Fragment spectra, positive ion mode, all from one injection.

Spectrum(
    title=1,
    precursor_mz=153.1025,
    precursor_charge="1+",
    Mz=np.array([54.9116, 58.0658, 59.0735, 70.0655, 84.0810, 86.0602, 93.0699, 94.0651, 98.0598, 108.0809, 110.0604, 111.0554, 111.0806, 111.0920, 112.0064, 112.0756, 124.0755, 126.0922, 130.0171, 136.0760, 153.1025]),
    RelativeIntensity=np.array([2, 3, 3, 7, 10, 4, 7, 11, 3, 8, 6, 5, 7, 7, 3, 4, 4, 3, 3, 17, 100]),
    label=["", "C3H8N+", "", "C4H8N+", "C5H10N+", "C4H8NO+", "C7H9+", "C6H8N+", "C5H8NO+", "C7H10N+", "C6H8NO+", "C5H7N2O+", "C7H11O+", "C6H11N2+", "", "C6H10NO+", "C7H10NO+", "C7H12NO+", "", "C8H10NO+", "C8H13N2O+ precursor"]
)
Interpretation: Composition C8H13N2O+; not identified further. (p = 1.00). tR 1.6 min.

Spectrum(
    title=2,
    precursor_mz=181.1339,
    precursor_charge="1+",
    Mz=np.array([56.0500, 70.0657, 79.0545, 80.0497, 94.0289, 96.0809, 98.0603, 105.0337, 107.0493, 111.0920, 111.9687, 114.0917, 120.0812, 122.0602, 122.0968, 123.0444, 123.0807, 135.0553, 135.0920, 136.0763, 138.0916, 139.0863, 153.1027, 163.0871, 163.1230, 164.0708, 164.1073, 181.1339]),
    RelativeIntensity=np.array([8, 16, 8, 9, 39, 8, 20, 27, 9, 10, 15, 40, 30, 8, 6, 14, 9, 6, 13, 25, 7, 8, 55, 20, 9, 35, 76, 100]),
    label=["C3H6N+", "C4H8N+", "C6H7+", "C5H6N+", "C5H4NO+", "C6H10N+", "C5H8NO+", "", "C7H7O+", "C6H11N2+", "", "C6H12NO+", "C8H10N+", "C7H8NO+", "C8H12N+", "", "C8H11O+", "", "C8H11N2+", "C8H10NO+", "C8H12NO+", "C7H11N2O+", "C8H13N2O+", "", "C10H15N2+", "", "C10H14NO+", "C10H17N2O+ precursor"]
)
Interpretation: Ion C10H17N2O+, likely [M+H]+ of C10H16N2O; structure open. (p = 0.72). tR 1.5 min.

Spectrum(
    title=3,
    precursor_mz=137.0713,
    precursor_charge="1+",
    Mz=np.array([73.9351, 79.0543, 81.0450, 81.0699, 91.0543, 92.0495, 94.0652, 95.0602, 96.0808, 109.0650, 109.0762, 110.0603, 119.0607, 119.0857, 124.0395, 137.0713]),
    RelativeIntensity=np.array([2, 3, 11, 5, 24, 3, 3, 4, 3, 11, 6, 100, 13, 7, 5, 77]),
    label=["", "", "C4H5N2+", "C6H9+", "", "", "", "C5H7N2+", "", "", "C6H9N2+", "C6H8NO+", "C7H7N2+", "", "", "C7H9N2O+ precursor"]
)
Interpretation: Composition C7H9N2O+; not identified further. (p = 1.00). tR 1.4 min.

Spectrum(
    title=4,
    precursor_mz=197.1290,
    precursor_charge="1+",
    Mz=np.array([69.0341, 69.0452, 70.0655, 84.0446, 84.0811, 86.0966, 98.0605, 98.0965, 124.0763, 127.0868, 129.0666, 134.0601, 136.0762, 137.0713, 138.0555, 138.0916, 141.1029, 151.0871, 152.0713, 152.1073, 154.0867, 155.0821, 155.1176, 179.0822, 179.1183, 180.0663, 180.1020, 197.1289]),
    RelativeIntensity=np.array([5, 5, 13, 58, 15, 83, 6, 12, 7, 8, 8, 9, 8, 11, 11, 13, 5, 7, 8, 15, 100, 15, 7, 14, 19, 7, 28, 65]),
    label=["C4H5O+", "C3H5N2+", "C4H8N+", "C4H6NO+", "C5H10N+", "C5H12N+", "C5H8NO+", "C6H12N+", "C7H10NO+", "C6H11N2O+", "C5H9N2O2+", "C8H8NO+", "C8H10NO+", "C7H9N2O+", "C7H8NO2+", "C8H12NO+", "C7H13N2O+", "C8H11N2O+", "C8H10NO2+", "C9H14NO+", "C8H12NO2+", "C7H11N2O2+", "C8H15N2O+", "", "C10H15N2O+", "", "C10H14NO2+", "C10H17N2O2+ precursor"]
)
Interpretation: Composition C10H17N2O2+; not identified further. (p = 0.99). tR 1.5 min.

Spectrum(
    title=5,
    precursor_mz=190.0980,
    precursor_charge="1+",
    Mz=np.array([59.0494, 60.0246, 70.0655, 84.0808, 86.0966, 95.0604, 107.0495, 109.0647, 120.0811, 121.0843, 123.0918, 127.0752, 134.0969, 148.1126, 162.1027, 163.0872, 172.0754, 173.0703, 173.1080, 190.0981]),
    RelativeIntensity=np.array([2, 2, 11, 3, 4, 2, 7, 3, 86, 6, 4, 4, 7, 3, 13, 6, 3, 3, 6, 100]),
    label=["", "", "C4H8N+", "", "", "", "C7H7O+", "", "C8H10N+", "", "C7H11N2+", "", "C9H12N+", "", "C9H12N3+", "C9H11N2O+", "", "", "", "C10H12N3O+ precursor"]
)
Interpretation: Composition C10H12N3O+; not identified further. (p = 0.90). tR 1.4 min.

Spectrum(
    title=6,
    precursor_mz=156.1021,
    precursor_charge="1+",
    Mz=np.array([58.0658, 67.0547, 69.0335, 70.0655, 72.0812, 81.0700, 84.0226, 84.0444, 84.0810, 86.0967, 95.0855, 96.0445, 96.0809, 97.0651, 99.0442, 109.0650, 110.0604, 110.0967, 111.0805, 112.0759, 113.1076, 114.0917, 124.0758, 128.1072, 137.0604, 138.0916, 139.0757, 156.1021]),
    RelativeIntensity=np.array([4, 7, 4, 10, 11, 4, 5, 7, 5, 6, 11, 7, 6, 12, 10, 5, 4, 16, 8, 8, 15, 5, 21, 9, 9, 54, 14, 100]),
    label=["C3H8N+", "C5H7+", "C4H5O+", "C4H8N+", "C4H10N+", "C6H9+", "", "C4H6NO+", "C5H10N+", "C5H12N+", "C7H11+", "C5H6NO+", "C6H10N+", "C6H9O+", "C5H7O2+", "C7H9O+", "C6H8NO+", "C7H12N+", "C7H11O+", "C6H10NO+", "", "C6H12NO+", "C7H10NO+", "C7H14NO+", "", "C8H12NO+", "C8H11O2+", "C8H14NO2+ precursor"]
)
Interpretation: Composition C8H14NO2+; not identified further. (p = 1.00). tR 1.4 min.

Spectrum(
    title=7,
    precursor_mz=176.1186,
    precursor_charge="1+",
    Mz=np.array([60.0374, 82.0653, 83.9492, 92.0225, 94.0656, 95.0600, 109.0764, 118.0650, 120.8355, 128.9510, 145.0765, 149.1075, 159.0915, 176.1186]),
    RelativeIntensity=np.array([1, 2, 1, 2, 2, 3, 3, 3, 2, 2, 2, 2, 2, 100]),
    label=["", "C5H8N+", "", "", "C6H8N+", "C5H7N2+", "C6H9N2+", "C8H8N+", "", "", "C9H9N2+", "C9H13N2+", "C10H11N2+", "C10H14N3+ precursor"]
)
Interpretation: Ion C10H14N3+, likely [M+H]+ of C10H13N3; structure open. (p = 0.92). tR 1.5 min.
Structure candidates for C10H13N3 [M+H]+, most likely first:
  2,4-dimethyl-3H-cyclohepta[d]imidazol-4-amine, Cc1nc2c([nH]1)C(C)(N)C=CC=C2: 0.17
  Cc1ncc2c(n1)CC1CCC2N1: 0.09
  2-methyl-5-(2-methyl-1H-imidazol-5-yl)-3,4-dihydropyridine, CC1=NC=C(c2cnc(C)[nH]2)CC1: 0.08
  1-methyl-N-pyridin-4-ylpyrrolidin-2-imine, CN1CCCC1=Nc1ccncc1: 0.06
  something else: 0.60

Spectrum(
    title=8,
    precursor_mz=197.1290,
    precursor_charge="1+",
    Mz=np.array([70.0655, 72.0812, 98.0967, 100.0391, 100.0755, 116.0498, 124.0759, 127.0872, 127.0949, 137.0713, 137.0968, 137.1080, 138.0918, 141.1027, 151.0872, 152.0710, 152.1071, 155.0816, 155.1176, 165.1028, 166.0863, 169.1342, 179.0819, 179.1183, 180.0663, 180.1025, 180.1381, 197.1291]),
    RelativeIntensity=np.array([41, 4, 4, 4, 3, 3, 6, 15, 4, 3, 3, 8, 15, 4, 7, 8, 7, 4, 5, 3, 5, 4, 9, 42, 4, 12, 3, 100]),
    label=["C4H8N+", "C4H10N+", "C6H12N+", "C4H6NO2+", "C5H10NO+", "C8H6N+", "C7H10NO+", "C6H11N2O+", "", "C7H9N2O+", "C9H13O+", "C8H13N2+", "C8H12NO+", "C7H13N2O+", "C8H11N2O+", "C8H10NO2+", "C9H14NO+", "C7H11N2O2+", "C8H15N2O+", "C9H13N2O+", "C9H12NO2+", "C9H17N2O+", "", "C10H15N2O+", "", "C10H14NO2+", "", "C10H17N2O2+ precursor"]
)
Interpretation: Composition C10H17N2O2+; not identified further. (p = 0.99). tR 1.4 min.

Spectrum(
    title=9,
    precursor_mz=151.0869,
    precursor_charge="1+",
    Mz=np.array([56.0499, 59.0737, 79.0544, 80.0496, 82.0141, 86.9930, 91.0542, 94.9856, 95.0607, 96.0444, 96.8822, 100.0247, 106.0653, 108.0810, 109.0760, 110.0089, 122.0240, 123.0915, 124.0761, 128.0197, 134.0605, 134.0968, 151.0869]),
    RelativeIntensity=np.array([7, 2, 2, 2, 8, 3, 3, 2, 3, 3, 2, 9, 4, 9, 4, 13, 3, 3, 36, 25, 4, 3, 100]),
    label=["C3H6N+", "", "C6H7+", "C5H6N+", "", "", "C7H7+", "", "C5H7N2+", "C5H6NO+", "", "", "C7H8N+", "C7H10N+", "C6H9N2+", "", "", "C7H11N2+", "C7H10NO+", "", "C8H8NO+", "", "C8H11N2O+ precursor"]
)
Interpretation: Composition C8H11N2O+; not identified further. (p = 0.96). tR 1.6 min.

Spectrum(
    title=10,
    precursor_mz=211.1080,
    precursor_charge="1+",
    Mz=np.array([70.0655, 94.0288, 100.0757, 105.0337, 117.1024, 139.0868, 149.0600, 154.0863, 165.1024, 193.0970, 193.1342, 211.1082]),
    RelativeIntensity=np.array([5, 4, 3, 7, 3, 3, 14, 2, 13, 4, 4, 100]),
    label=["C4H8N+", "C5H4NO+", "C5H10NO+", "C7H5O+", "", "C7H11N2O+", "C9H9O2+", "C8H12NO2+", "C9H13N2O+", "C10H13N2O2+", "", "C10H15N2O3+ precursor"]
)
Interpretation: Ion C10H15N2O3+, likely [M+H]+ of C10H14N2O3; structure open. (p = 0.77). tR 1.4 min.
Structure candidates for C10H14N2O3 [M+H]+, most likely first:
  Cyclic-Pro-hyp, O=C1C2CC(O)CN2C(=O)C2CCCN12: 0.04
  3-methyl-2-(1H-pyrrole-2-carbonylamino)butanoic acid, CC(C)C(NC(=O)c1ccc[nH]1)C(=O)O: 0.04
  Pelopurin A, O=C1C2CCCN2C(=O)C2(O)CCCN12: 0.03
  something else: 0.89

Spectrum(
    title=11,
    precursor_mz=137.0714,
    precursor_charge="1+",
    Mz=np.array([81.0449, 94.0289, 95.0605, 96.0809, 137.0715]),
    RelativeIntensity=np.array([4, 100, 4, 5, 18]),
    label=["", "C5H4NO+", "C5H7N2+", "", "C7H9N2O+ precursor"]
)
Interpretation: Composition C7H9N2O+; not identified further. (p = 0.98). tR 1.5 min.

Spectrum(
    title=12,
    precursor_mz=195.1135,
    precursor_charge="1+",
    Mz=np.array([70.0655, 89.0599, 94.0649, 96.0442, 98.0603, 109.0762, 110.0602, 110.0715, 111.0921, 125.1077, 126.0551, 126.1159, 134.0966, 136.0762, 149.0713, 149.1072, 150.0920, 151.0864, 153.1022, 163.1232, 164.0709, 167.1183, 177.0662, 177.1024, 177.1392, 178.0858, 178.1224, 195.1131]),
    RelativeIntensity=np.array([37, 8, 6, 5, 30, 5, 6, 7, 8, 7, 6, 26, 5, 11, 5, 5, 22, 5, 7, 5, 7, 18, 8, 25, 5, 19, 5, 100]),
    label=["C4H8N+", "", "C6H8N+", "C5H6NO+", "C5H8NO+", "C6H9N2+", "C6H8NO+", "", "C6H11N2+", "C7H13N2+", "C6H8NO2+", "", "C9H12N+", "C8H10NO+", "C8H9N2O+", "C9H13N2+", "C9H12NO+", "C8H11N2O+", "C8H13N2O+", "", "C9H10NO2+", "C9H15N2O+", "", "C10H13N2O+", "", "C10H12NO2+", "", "C10H15N2O2+ precursor"]
)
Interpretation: Composition C10H15N2O2+; not identified further. (p = 0.96). tR 1.5 min.

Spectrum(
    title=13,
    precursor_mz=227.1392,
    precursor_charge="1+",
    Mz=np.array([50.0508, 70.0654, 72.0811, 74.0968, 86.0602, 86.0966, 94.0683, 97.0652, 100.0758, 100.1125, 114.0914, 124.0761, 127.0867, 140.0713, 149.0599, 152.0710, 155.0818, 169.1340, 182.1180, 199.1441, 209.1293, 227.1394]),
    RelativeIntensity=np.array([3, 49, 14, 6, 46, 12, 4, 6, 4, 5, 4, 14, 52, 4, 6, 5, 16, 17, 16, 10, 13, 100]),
    label=["", "C4H8N+", "C4H10N+", "C4H12N+", "C4H8NO+", "C5H12N+", "", "C6H9O+", "C5H10NO+", "C6H14N+", "C6H12NO+", "C7H10NO+", "C6H11N2O+", "C7H10NO2+", "C9H9O2+", "C8H10NO2+", "C7H11N2O2+", "C9H17N2O+", "C10H16NO2+", "C10H19N2O2+", "C11H17N2O2+", "C11H19N2O3+ precursor"]
)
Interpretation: Ion C11H19N2O3+, likely [M+H]+ of C11H18N2O3; structure open. Likely class: Carboxylic acids and derivatives. (p = 0.91). tR 1.4 min.

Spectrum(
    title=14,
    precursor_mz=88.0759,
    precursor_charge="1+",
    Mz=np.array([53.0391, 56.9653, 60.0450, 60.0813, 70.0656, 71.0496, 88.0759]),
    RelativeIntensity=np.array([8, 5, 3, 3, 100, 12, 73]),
    label=["C4H5+", "", "", "", "C4H8N+", "C4H7O+", "C4H10NO+ precursor"]
)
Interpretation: Ion C4H10NO+, likely [M+H]+ of C4H9NO; structure open. (p = 0.95). tR 1.4 min.
Structure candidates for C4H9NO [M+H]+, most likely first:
  3-iminobutan-2-ol, CC(=N)C(C)O: 0.12
  4-iminobutan-2-ol, CC(O)CC=N: 0.08
  4-iminobutan-1-ol, N=CCCCO: 0.05
  something else: 0.75

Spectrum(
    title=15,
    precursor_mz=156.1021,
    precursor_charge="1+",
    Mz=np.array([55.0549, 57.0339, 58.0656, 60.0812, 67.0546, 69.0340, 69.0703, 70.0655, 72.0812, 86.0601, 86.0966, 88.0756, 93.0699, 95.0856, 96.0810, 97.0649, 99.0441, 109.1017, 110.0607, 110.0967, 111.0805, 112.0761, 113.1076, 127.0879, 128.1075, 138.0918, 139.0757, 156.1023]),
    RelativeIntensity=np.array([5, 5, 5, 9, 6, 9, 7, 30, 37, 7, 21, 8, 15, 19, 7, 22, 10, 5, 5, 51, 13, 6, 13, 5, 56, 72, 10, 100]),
    label=["C4H7+", "C3H5O+", "C3H8N+", "C3H10N+", "C5H7+", "C4H5O+", "C5H9+", "C4H8N+", "C4H10N+", "C4H8NO+", "C5H12N+", "C4H10NO+", "C7H9+", "C7H11+", "C6H10N+", "C6H9O+", "C5H7O2+", "", "C6H8NO+", "C7H12N+", "C7H11O+", "C6H10NO+", "", "", "C7H14NO+", "C8H12NO+", "C8H11O2+", "C8H14NO2+ precursor"]
)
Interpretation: Composition C8H14NO2+; not identified further. (p = 1.00). tR 1.5 min.

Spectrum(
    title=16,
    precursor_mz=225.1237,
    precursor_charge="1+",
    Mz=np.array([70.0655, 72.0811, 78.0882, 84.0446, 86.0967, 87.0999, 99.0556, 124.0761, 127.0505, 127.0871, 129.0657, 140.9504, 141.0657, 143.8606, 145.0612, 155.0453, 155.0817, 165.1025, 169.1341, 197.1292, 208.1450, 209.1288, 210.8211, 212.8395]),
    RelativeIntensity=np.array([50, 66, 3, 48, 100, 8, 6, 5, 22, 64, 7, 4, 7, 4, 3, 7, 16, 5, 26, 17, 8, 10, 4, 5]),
    label=["C4H8N+", "C4H10N+", "", "C4H6NO+", "C5H12N+", "", "C4H7N2O+", "C7H10NO+", "C5H7N2O2+", "C6H11N2O+", "C5H9N2O2+", "", "C6H9N2O2+", "", "", "C6H7N2O3+", "C7H11N2O2+", "C9H13N2O+", "C9H17N2O+", "C10H17N2O2+", "", "", "", ""]
)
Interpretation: Composition C11H17N2O3+; not identified further. (p = 0.99). tR 1.5 min.

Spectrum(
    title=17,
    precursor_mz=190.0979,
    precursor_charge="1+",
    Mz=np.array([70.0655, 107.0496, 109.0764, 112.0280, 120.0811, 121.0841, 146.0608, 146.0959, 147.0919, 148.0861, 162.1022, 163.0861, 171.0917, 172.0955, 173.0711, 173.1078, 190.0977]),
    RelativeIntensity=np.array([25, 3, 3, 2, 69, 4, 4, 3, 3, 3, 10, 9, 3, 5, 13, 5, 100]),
    label=["C4H8N+", "C7H7O+", "", "", "C8H10N+", "", "C9H8NO+", "", "C9H11N2+", "", "C9H12N3+", "C9H11N2O+", "", "", "C10H9N2O+", "", "C10H12N3O+ precursor"]
)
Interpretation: Composition C10H12N3O+; not identified further. (p = 0.90). tR 1.4 min.

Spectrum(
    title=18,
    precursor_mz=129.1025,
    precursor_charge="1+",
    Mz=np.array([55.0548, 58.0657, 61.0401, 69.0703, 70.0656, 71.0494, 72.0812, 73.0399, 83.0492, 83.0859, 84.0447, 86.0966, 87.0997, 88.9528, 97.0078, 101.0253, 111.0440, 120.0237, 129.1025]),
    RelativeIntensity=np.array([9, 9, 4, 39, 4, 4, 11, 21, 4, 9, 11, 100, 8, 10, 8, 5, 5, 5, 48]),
    label=["C4H7+", "C3H8N+", "", "C5H9+", "", "C4H7O+", "C4H10N+", "C2H5N2O+", "C5H7O+", "", "C4H6NO+", "C5H12N+", "", "", "", "", "", "", "C6H13N2O+ precursor"]
)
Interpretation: Composition C6H13N2O+; not identified further. (p = 1.00). tR 1.6 min.

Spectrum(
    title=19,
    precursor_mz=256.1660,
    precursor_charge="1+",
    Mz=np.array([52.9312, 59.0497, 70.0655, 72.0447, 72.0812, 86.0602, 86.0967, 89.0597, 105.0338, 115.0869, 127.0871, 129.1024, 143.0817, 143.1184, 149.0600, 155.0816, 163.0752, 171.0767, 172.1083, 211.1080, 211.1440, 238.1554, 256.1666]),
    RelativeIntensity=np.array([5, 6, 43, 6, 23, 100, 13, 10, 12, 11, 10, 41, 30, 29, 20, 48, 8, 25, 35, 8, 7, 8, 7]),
    label=["", "C3H7O+", "C4H8N+", "C3H6NO+", "C4H10N+", "C4H8NO+", "C5H12N+", "", "C7H5O+", "C5H11N2O+", "C6H11N2O+", "C6H13N2O+", "C6H11N2O2+", "C7H15N2O+", "C9H9O2+", "C7H11N2O2+", "C10H11O2+", "C7H11N2O3+", "C7H14N3O2+", "C10H15N2O3+", "C11H19N2O2+", "C12H20N3O2+", "C12H22N3O3+ precursor"]
)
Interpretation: Ion C12H22N3O3+, likely [M+H]+ of C12H21N3O3; structure open. (p = 0.70). tR 1.6 min.

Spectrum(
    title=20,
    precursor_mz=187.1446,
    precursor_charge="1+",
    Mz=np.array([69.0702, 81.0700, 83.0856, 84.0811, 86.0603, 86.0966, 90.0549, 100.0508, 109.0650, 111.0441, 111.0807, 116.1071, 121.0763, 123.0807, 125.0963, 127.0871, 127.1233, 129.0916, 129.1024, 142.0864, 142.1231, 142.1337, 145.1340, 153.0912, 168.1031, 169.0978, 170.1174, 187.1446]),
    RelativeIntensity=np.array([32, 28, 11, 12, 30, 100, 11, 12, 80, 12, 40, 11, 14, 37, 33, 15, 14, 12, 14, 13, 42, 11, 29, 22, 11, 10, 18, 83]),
    label=["C5H9+", "C6H9+", "C6H11+", "C5H10N+", "C4H8NO+", "C5H12N+", "C3H8NO2+", "", "C7H9O+", "", "C7H11O+", "C6H14NO+", "C7H9N2+", "C8H11O+", "C8H13O+", "C6H11N2O+", "C7H15N2+", "C7H13O2+", "C6H13N2O+", "C7H12NO2+", "C8H16NO+", "", "C7H17N2O+", "", "", "", "C9H16NO2+", "C9H19N2O2+ precursor"]
)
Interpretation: Composition C9H19N2O2+; not identified further. (p = 0.96). tR 1.3 min.

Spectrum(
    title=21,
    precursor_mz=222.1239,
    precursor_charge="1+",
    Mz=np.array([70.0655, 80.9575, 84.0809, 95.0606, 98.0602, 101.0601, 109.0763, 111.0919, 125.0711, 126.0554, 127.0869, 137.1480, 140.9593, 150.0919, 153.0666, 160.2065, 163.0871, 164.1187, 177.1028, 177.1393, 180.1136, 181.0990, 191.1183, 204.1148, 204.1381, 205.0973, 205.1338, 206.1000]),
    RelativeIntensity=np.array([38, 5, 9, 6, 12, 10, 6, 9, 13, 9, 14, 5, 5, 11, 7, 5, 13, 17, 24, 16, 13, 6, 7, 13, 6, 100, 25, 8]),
    label=["C4H8N+", "", "C5H10N+", "C5H7N2+", "C5H8NO+", "C5H9O2+", "C6H9N2+", "C6H11N2+", "C6H9N2O+", "C6H8NO2+", "C6H11N2O+", "", "", "C9H12NO+", "C7H9N2O2+", "", "C9H11N2O+", "C9H14N3+", "C10H13N2O+", "", "C9H14N3O+", "", "", "", "", "C11H13N2O2+", "", ""]
)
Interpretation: Ion C11H16N3O2+, likely [M+H]+ of C11H15N3O2; structure open. (p = 0.77). tR 1.6 min.

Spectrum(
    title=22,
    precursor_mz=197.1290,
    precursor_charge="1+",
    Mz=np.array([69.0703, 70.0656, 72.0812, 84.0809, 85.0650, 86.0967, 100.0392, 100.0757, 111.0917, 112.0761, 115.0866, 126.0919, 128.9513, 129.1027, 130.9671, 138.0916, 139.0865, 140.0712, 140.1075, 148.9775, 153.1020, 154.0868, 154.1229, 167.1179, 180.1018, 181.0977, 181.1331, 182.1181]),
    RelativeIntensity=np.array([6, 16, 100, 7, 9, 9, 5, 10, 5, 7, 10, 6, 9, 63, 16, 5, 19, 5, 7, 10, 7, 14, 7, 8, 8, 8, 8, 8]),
    label=["C5H9+", "C4H8N+", "C4H10N+", "C5H10N+", "C5H9O+", "C5H12N+", "C4H6NO2+", "C5H10NO+", "C6H11N2+", "C6H10NO+", "C5H11N2O+", "C7H12NO+", "", "C6H13N2O+", "", "C8H12NO+", "C7H11N2O+", "C7H10NO2+", "C8H14NO+", "", "C8H13N2O+", "C8H12NO2+", "C9H16NO+", "C9H15N2O+", "C10H14NO2+", "C9H13N2O2+", "", ""]
)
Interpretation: Best ion formula, uncertain: C10H17N2O2+. (p = 0.75). tR 1.4 min.

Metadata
Sample origin: Homo sapiens
Mass spectrometer: Q Exactive
This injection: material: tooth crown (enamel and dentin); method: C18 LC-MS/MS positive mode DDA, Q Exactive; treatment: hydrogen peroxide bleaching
Dataset: phase 3 300 human teeth samples
Keywords: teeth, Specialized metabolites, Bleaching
